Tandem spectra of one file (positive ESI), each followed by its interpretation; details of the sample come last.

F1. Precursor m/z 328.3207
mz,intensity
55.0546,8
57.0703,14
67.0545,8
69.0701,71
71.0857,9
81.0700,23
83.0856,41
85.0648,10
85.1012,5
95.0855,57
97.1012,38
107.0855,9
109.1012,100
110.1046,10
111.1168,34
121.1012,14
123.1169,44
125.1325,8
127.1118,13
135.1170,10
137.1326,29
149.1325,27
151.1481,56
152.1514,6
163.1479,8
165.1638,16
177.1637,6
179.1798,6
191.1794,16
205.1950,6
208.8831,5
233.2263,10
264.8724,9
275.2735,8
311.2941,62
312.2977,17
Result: Likely formula C20H38O2 ([M+NH4]+, ion C20H42NO2+). Eluted at 383 s.
Assigned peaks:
  55.0546: C4H7+
  57.0703: C4H9+
  67.0545: C5H7+
  69.0701: C5H9+
  71.0857: C5H11+
  81.0700: C6H9+
  83.0856: C6H11+
  85.0648: C5H9O+
  85.1012: C6H13+
  95.0855: C7H11+
  97.1012: C7H13+
  107.0855: C8H11+
  109.1012: C8H13+
  111.1168: C8H15+
  125.1325: C9H17+
  127.1118: C8H15O+
  135.1170: C10H15+ (C10H27NO2 lost)
  137.1326: C10H17+ (C10H25NO2 lost)
  149.1325: C11H17+ (C9H25NO2 lost)
  151.1481: C11H19+ (C9H23NO2 lost)
  163.1479: C12H19+ (C8H23NO2 lost)
  165.1638: C12H21+ (C8H21NO2 lost)
  177.1637: C13H21+ (C7H21NO2 lost)
  179.1798: C13H23+ (C7H19NO2 lost)
  233.2263: C17H29+ (C3H13NO2 lost)
  275.2735: C20H35+ (2 H2O + NH3 lost)
  311.2941: C20H39O2+ (NH3 lost)

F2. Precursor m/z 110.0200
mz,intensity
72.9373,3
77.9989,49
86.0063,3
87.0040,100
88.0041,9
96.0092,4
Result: No annotation. Eluted at 384 s.

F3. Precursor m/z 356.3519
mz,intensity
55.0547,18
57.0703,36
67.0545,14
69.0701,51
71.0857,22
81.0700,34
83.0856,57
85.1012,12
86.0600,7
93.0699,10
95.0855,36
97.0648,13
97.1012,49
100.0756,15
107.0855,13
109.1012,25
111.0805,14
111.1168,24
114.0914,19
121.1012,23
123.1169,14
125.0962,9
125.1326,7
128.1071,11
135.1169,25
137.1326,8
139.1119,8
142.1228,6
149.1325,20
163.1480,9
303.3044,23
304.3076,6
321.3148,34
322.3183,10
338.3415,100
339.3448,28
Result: Likely formula C22H45NO2 ([M+H]+, ion C22H46NO2+). Likely class: Fatty Acyls. Eluted at 388 s.
Assigned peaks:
  55.0547: C4H7+
  57.0703: C4H9+
  67.0545: C5H7+
  69.0701: C5H9+
  71.0857: C5H11+
  81.0700: C6H9+
  83.0856: C6H11+
  85.1012: C6H13+
  86.0600: C4H8NO+
  93.0699: C7H9+
  95.0855: C7H11+
  97.0648: C6H9O+
  97.1012: C7H13+
  100.0756: C5H10NO+
  107.0855: C8H11+
  109.1012: C8H13+
  111.0805: C7H11O+
  111.1168: C8H15+
  114.0914: C6H12NO+
  125.0962: C8H13O+
  125.1326: C9H17+
  128.1071: C7H14NO+
  135.1169: C10H15+
  137.1326: C10H17+
  139.1119: C9H15O+
  142.1228: C8H16NO+
  149.1325: C11H17+
  163.1480: C12H19+ (C10H27NO2 lost)
  303.3044: C22H39+ (2 H2O + NH3 lost)
  321.3148: C22H41O+ (H2O + NH3 lost)
  338.3415: C22H44NO+ (H2O lost)

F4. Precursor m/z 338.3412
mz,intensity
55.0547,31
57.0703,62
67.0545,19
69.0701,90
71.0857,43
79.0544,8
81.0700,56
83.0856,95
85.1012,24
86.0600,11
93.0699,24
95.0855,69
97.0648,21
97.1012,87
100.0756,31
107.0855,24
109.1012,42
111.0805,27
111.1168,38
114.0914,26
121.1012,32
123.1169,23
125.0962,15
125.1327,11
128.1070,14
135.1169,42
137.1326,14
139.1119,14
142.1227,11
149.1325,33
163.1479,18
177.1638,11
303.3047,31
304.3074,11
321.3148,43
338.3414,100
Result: The ion is C22H44NO+. Likely class: Fatty Acyls. May be an in-source fragment of F3. Eluted at 388 s.
Assigned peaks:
  55.0547: C4H7+
  57.0703: C4H9+
  67.0545: C5H7+
  69.0701: C5H9+
  71.0857: C5H11+
  79.0544: C6H7+
  81.0700: C6H9+
  83.0856: C6H11+
  85.1012: C6H13+
  86.0600: C4H8NO+
  93.0699: C7H9+
  95.0855: C7H11+
  97.0648: C6H9O+
  97.1012: C7H13+
  100.0756: C5H10NO+
  107.0855: C8H11+
  109.1012: C8H13+
  111.0805: C7H11O+
  111.1168: C8H15+
  114.0914: C6H12NO+
  125.0962: C8H13O+
  125.1327: C9H17+
  128.1070: C7H14NO+
  135.1169: C10H15+
  137.1326: C10H17+
  139.1119: C9H15O+ (C13H29N lost)
  142.1227: C8H16NO+ (C14H28 lost)
  149.1325: C11H17+ (C11H27NO lost)
  163.1479: C12H19+ (C10H25NO lost)
  177.1638: C13H21+ (C9H23NO lost)
  303.3047: C22H39+ (H2O + NH3 lost)
  321.3148: C22H41O+ (NH3 lost)
  338.3414: C22H44NO+ (precursor)

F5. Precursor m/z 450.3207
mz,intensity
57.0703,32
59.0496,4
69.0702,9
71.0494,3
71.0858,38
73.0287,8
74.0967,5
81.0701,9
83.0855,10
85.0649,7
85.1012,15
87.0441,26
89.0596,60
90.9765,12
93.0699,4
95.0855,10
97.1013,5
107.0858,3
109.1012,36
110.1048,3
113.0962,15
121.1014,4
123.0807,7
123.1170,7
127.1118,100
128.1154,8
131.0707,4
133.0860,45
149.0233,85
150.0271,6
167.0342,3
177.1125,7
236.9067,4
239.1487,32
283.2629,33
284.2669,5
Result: The ion is C26H44NO5+. Likely class: Benzene and substituted derivatives. Eluted at 389 s.
Assigned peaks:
  57.0703: C4H9+
  69.0702: C5H9+
  71.0858: C5H11+
  73.0287: C3H5O2+
  81.0701: C6H9+
  83.0855: C6H11+
  85.0649: C5H9O+
  85.1012: C6H13+
  87.0441: C4H7O2+
  95.0855: C7H11+
  97.1013: C7H13+
  109.1012: C8H13+
  113.0962: C7H13O+
  123.0807: C8H11O+
  127.1118: C8H15O+
  131.0707: C6H11O3+
  149.0233: C8H5O3+
  283.2629: C18H35O2+ (C8H9NO3 lost)

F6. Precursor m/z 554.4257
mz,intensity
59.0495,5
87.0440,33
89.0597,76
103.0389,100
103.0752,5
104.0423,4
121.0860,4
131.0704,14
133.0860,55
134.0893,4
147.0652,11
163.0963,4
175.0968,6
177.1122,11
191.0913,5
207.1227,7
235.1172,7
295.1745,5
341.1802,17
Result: Likely formula C28H56O9 ([M+NH4]+, ion C28H60NO9+). Likely class: Carboxylic acids and derivatives. Eluted at 390 s.
Assigned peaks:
  59.0495: C3H7O+
  87.0440: C4H7O2+
  89.0597: C4H9O2+
  103.0389: C4H7O3+
  103.0752: C5H11O2+
  131.0704: C6H11O3+
  133.0860: C6H13O3+
  147.0652: C6H11O4+
  175.0968: C8H15O4+
  177.1122: C8H17O4+
  191.0913: C8H15O5+
  207.1227: C9H19O5+
  235.1172: C10H19O6+
  295.1745: C13H27O7+
  341.1802: C14H29O9+

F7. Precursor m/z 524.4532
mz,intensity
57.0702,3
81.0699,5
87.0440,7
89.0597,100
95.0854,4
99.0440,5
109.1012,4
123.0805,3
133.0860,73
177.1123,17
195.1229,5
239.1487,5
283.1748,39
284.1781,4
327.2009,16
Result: Likely formula C28H58O7 ([M+NH4]+, ion C28H62NO7+). Eluted at 394 s.
Candidates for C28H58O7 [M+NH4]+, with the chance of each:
  CCCCCCCCCCCCCCCCOCCOCCOCCOCCOCCOCCO 0.45
  CCCCCCCCCCCCCCC(C)OCCOCCOCCOCCOCCOCCO (in silico) 0.04
  something else 0.51
Assigned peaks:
  81.0699: C6H9+
  87.0440: C4H7O2+
  99.0440: C5H7O2+
  109.1012: C8H13+
  195.1229: C8H19O5+
  239.1487: C10H23O6+
  283.1748: C12H27O7+

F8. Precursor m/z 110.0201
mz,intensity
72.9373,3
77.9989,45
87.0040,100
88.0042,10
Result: No annotation. Eluted at 394 s.

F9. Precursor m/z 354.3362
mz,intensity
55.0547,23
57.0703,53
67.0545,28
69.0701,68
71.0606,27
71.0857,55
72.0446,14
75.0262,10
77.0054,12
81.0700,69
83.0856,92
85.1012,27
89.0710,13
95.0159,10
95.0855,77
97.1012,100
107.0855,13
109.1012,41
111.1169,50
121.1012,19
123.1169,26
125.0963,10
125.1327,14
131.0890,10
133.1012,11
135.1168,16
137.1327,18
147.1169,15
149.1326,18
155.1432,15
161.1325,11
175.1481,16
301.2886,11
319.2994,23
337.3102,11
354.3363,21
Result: Level 3: related to FA 22:1 amide, with +O (+15.9949 Da). (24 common, 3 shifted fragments) Likely C22H43NO2, observed as [M+H]+. The link is tentative. Eluted at 396 s.
Assigned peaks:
  55.0547: C4H7+
  57.0703: C4H9+
  67.0545: C5H7+
  69.0701: C5H9+
  71.0857: C5H11+
  81.0700: C6H9+
  83.0856: C6H11+
  85.1012: C6H13+
  95.0855: C7H11+
  97.1012: C7H13+
  107.0855: C8H11+
  109.1012: C8H13+
  111.1169: C8H15+
  125.0963: C8H13O+
  125.1327: C9H17+
  135.1168: C10H15+
  137.1327: C10H17+
  149.1326: C11H17+
  319.2994: C22H39O+ (H2O + NH3 lost)
  337.3102: C22H41O2+ (NH3 lost)
  354.3363: C22H44NO2+ (precursor)

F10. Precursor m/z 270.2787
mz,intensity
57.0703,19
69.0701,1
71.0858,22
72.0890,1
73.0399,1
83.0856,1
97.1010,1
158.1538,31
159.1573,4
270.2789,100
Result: The ion is C17H36NO+. Eluted at 397 s.
Assigned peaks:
  57.0703: C4H9+
  71.0858: C5H11+ (C12H25NO lost)
  158.1538: C9H20NO+ (C8H16 lost)
  270.2789: C17H36NO+ (precursor)

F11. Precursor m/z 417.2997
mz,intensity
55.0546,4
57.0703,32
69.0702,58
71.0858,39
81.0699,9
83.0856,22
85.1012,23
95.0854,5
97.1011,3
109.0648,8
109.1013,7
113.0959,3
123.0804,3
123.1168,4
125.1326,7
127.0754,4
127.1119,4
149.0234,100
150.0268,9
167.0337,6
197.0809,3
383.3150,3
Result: Best ion formula, uncertain: C26H41O4+. Eluted at 400 s.
Assigned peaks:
  57.0703: C4H9+
  69.0702: C5H9+
  71.0858: C5H11+
  81.0699: C6H9+
  83.0856: C6H11+
  85.1012: C6H13+
  95.0854: C7H11+
  109.0648: C7H9O+
  109.1013: C8H13+
  125.1326: C9H17+
  127.0754: C7H11O2+
  149.0234: C8H5O3+
  167.0337: C8H7O4+

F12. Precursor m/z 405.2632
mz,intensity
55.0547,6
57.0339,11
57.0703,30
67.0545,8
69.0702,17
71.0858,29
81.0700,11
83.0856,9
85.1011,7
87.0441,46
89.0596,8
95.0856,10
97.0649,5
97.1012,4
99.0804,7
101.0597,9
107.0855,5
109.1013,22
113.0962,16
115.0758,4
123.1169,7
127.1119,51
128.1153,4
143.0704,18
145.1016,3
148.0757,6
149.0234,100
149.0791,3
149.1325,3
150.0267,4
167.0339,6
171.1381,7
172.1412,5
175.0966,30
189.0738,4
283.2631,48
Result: Likely formula C24H36O5 ([M+H]+, ion C24H37O5+). Eluted at 400 s.
Assigned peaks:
  55.0547: C4H7+
  57.0339: C3H5O+
  57.0703: C4H9+
  67.0545: C5H7+
  69.0702: C5H9+
  71.0858: C5H11+
  81.0700: C6H9+
  83.0856: C6H11+
  85.1011: C6H13+
  87.0441: C4H7O2+
  95.0856: C7H11+
  97.0649: C6H9O+
  99.0804: C6H11O+
  101.0597: C5H9O2+
  107.0855: C8H11+
  109.1013: C8H13+
  113.0962: C7H13O+
  127.1119: C8H15O+
  143.0704: C7H11O3+
  149.0234: C8H5O3+
  167.0339: C8H7O4+
  171.1381: C10H19O2+
  175.0966: C8H15O4+

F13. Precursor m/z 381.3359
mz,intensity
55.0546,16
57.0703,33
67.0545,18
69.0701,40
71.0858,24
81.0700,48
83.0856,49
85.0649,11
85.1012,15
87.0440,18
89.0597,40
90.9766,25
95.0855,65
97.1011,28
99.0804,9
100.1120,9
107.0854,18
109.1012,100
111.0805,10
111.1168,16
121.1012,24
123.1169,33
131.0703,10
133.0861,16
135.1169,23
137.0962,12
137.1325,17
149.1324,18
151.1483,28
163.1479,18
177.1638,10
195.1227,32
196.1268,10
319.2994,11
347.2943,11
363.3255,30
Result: The ion is C24H45O3+. Eluted at 401 s.
Assigned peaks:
  55.0546: C4H7+
  57.0703: C4H9+
  67.0545: C5H7+
  69.0701: C5H9+
  71.0858: C5H11+
  81.0700: C6H9+
  83.0856: C6H11+
  85.0649: C5H9O+
  85.1012: C6H13+
  87.0440: C4H7O2+
  95.0855: C7H11+
  97.1011: C7H13+
  99.0804: C6H11O+
  107.0854: C8H11+
  109.1012: C8H13+
  111.0805: C7H11O+
  111.1168: C8H15+
  131.0703: C6H11O3+
  135.1169: C10H15+
  137.0962: C9H13O+
  137.1325: C10H17+
  149.1324: C11H17+
  151.1483: C11H19+
  163.1479: C12H19+
  177.1638: C13H21+
  319.2994: C22H39O+ (C2H6O2 lost)
  347.2943: C23H39O2+ (CH6O lost)
  363.3255: C24H43O2+ (H2O lost)

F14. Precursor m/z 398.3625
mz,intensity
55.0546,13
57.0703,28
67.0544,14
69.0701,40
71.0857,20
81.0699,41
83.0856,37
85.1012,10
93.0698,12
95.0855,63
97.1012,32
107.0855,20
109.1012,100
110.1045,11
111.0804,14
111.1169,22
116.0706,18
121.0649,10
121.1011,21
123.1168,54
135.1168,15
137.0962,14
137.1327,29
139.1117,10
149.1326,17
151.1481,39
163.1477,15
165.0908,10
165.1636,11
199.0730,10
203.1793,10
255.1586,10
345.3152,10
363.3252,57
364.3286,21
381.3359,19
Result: Likely formula C24H44O3 ([M+NH4]+, ion C24H48NO3+). Eluted at 401 s.
Assigned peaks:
  55.0546: C4H7+
  57.0703: C4H9+
  67.0544: C5H7+
  69.0701: C5H9+
  71.0857: C5H11+
  81.0699: C6H9+
  83.0856: C6H11+
  85.1012: C6H13+
  93.0698: C7H9+
  95.0855: C7H11+
  97.1012: C7H13+
  107.0855: C8H11+
  109.1012: C8H13+
  111.0804: C7H11O+
  111.1169: C8H15+
  121.0649: C8H9O+
  135.1168: C10H15+
  137.0962: C9H13O+
  137.1327: C10H17+
  139.1117: C9H15O+
  149.1326: C11H17+
  151.1481: C11H19+
  163.1477: C12H19+
  165.0908: C10H13O2+
  165.1636: C12H21+
  203.1793: C15H23+ (C9H25NO3 lost)
  345.3152: C24H41O+ (2 H2O + NH3 lost)
  363.3252: C24H43O2+ (H2O + NH3 lost)
  381.3359: C24H45O3+ (NH3 lost)

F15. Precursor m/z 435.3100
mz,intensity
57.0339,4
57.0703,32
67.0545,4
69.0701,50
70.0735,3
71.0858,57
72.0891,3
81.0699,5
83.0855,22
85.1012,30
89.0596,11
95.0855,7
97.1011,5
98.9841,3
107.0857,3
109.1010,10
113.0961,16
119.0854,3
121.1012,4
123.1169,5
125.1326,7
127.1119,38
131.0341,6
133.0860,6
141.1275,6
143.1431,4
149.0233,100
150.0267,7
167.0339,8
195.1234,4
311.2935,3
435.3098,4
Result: Best ion formula, uncertain: C26H43O5+. Eluted at 404 s.
Assigned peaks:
  57.0339: C3H5O+
  57.0703: C4H9+
  69.0701: C5H9+
  71.0858: C5H11+
  81.0699: C6H9+
  83.0855: C6H11+
  85.1012: C6H13+
  95.0855: C7H11+
  97.1011: C7H13+
  109.1010: C8H13+
  113.0961: C7H13O+
  125.1326: C9H17+
  127.1119: C8H15O+
  131.0341: C5H7O4+
  141.1275: C9H17O+
  149.0233: C8H5O3+
  167.0339: C8H7O4+
  195.1234: C8H19O5+
  435.3098: C26H43O5+ (precursor)

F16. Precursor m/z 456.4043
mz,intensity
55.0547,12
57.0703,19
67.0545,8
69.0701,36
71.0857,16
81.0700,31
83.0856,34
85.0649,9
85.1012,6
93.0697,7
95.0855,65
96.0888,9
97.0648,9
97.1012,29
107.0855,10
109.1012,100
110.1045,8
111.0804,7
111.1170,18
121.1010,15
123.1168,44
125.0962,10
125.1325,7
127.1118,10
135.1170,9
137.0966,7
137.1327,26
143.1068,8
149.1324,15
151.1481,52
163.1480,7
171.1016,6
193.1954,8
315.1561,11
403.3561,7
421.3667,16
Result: The ion is C27H54NO4+. Eluted at 408 s.
Assigned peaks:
  55.0547: C4H7+
  57.0703: C4H9+
  67.0545: C5H7+
  69.0701: C5H9+
  71.0857: C5H11+
  81.0700: C6H9+
  83.0856: C6H11+
  85.0649: C5H9O+
  85.1012: C6H13+
  93.0697: C7H9+
  95.0855: C7H11+
  97.0648: C6H9O+
  97.1012: C7H13+
  107.0855: C8H11+
  109.1012: C8H13+
  111.0804: C7H11O+
  111.1170: C8H15+
  125.0962: C8H13O+
  125.1325: C9H17+
  127.1118: C8H15O+
  135.1170: C10H15+
  137.0966: C9H13O+
  137.1327: C10H17+
  143.1068: C8H15O2+
  149.1324: C11H17+
  151.1481: C11H19+
  163.1480: C12H19+
  171.1016: C9H15O3+
  193.1954: C14H25+
  403.3561: C27H47O2+ (2 H2O + NH3 lost)
  421.3667: C27H49O3+ (H2O + NH3 lost)

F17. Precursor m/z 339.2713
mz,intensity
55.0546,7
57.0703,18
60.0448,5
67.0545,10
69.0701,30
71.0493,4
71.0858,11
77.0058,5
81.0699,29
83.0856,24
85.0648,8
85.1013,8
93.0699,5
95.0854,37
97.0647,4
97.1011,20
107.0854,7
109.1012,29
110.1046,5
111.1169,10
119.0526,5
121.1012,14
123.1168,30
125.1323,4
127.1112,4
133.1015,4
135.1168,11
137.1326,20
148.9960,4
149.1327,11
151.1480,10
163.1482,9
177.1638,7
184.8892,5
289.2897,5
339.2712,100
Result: Formula only (level 4): ion C21H39OS+; adduct uncertain. Eluted at 408 s.
Assigned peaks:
  55.0546: C4H7+
  57.0703: C4H9+
  67.0545: C5H7+
  69.0701: C5H9+
  71.0493: C4H7O+
  71.0858: C5H11+
  77.0058: C2H5OS+
  81.0699: C6H9+
  83.0856: C6H11+
  85.0648: C5H9O+
  85.1013: C6H13+
  93.0699: C7H9+
  95.0854: C7H11+
  97.0647: C6H9O+
  97.1011: C7H13+
  107.0854: C8H11+
  109.1012: C8H13+
  111.1169: C8H15+
  119.0526: C5H11OS+
  125.1323: C9H17+
  127.1112: C8H15O+
  133.1015: C10H13+
  135.1168: C10H15+
  137.1326: C10H17+
  149.1327: C11H17+ (C10H22OS lost)
  151.1480: C11H19+ (C10H20OS lost)
  163.1482: C12H19+ (C9H20OS lost)
  177.1638: C13H21+ (C8H18OS lost)
  289.2897: C21H37+ (H2OS lost)
  339.2712: C21H39OS+ (precursor)

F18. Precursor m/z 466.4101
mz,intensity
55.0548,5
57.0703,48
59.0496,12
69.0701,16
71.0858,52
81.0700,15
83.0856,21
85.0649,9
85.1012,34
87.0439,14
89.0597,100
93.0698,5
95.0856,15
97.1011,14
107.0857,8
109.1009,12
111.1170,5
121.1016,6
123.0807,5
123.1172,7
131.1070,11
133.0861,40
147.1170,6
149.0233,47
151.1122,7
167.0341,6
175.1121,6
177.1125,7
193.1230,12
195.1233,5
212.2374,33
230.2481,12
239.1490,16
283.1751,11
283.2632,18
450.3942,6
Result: The ion is C25H56NO6+. Eluted at 409 s.
Assigned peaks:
  55.0548: C4H7+
  57.0703: C4H9+
  59.0496: C3H7O+
  69.0701: C5H9+
  71.0858: C5H11+
  81.0700: C6H9+
  83.0856: C6H11+
  85.0649: C5H9O+
  85.1012: C6H13+
  87.0439: C4H7O2+
  93.0698: C7H9+
  95.0856: C7H11+
  97.1011: C7H13+
  107.0857: C8H11+
  109.1009: C8H13+
  111.1170: C8H15+
  123.0807: C8H11O+
  131.1070: C7H15O2+
  147.1170: C11H15+
  151.1122: C10H15O+
  175.1121: C12H15O+
  193.1230: C12H17O2+
  195.1233: C8H19O5+
  212.2374: C14H30N+
  230.2481: C14H32NO+
  239.1490: C10H23O6+

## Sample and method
MS platform: Q Exactive
Run type: blank
Dataset: Mice GI lumen contents
Keywords: Metabolomics, Mice, Mice GI contents
Repository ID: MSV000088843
